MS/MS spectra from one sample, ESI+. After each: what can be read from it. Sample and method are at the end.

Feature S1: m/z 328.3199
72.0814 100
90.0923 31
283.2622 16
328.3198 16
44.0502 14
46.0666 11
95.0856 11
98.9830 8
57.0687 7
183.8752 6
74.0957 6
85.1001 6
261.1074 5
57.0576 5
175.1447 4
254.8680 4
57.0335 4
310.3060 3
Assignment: Ion C20H42NO2+, likely [M+H]+ of C20H41NO2; structure open. (p = 0.93).
Annotated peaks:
- 44.0502 = C2H6N+
- 57.0687 = C4H9+
- 72.0814 = C4H10N+
- 74.0957 = C4H12N+
- 85.1001 = C6H13+
- 90.0923 = C4H12NO+
- 95.0856 = C7H11+
- 283.2622 = C18H35O2+ (C2H7N lost)
- 328.3198 = C20H42NO2+ (precursor)
Chance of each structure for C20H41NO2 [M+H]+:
- 2-(dimethylamino)ethyl hexadecanoate, CCCCCCCCCCCCCCCC(=O)OCCN(C)C 0.14
- 1-(dimethylamino)ethyl hexadecanoate, CCCCCCCCCCCCCCCC(=O)OC(C)N(C)C 0.07
- none of these 0.79

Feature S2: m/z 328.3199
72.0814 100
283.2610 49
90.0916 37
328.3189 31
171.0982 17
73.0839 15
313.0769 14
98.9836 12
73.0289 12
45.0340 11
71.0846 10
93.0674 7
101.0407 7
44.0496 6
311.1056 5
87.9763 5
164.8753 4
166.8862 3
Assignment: Ion C20H42NO2+, likely [M+H]+ of C20H41NO2; structure open. (p = 0.93).
Annotated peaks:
- 44.0496 = C2H6N+
- 45.0340 = C2H5O+
- 71.0846 = C5H11+
- 72.0814 = C4H10N+
- 73.0289 = C3H5O2+
- 90.0916 = C4H12NO+
- 283.2610 = C18H35O2+ (C2H7N lost)
- 328.3189 = C20H42NO2+ (precursor)
Chance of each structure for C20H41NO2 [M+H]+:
- 2-(dimethylamino)ethyl hexadecanoate, CCCCCCCCCCCCCCCC(=O)OCCN(C)C 0.15
- 1-(dimethylamino)ethyl hexadecanoate, CCCCCCCCCCCCCCCC(=O)OC(C)N(C)C 0.07
- none of these 0.78

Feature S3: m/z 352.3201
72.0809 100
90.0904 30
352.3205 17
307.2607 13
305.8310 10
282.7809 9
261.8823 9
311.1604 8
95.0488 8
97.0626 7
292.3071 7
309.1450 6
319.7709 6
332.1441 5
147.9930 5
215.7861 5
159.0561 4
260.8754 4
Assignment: Composition C22H42NO2+; not identified further. (p = 0.90).
Annotated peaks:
- 72.0809 = C4H10N+
- 90.0904 = C4H12NO+
- 95.0488 = C6H7O+
- 307.2607 = C20H35O2+ (C2H7N lost)
- 352.3205 = C22H42NO2+ (precursor)

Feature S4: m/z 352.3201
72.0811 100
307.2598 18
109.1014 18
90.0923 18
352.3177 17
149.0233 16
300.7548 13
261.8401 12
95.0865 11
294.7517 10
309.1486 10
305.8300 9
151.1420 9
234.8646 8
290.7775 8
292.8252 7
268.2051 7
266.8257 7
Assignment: Composition C22H42NO2+; not identified further. (p = 0.92).
Annotated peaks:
- 72.0811 = C4H10N+
- 90.0923 = C4H12NO+
- 95.0865 = C7H11+
- 109.1014 = C8H13+
- 352.3177 = C22H42NO2+ (precursor)

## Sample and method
Sample origin: Homo sapiens
Acquired on: 6545 Q-TOF LC/MS
Study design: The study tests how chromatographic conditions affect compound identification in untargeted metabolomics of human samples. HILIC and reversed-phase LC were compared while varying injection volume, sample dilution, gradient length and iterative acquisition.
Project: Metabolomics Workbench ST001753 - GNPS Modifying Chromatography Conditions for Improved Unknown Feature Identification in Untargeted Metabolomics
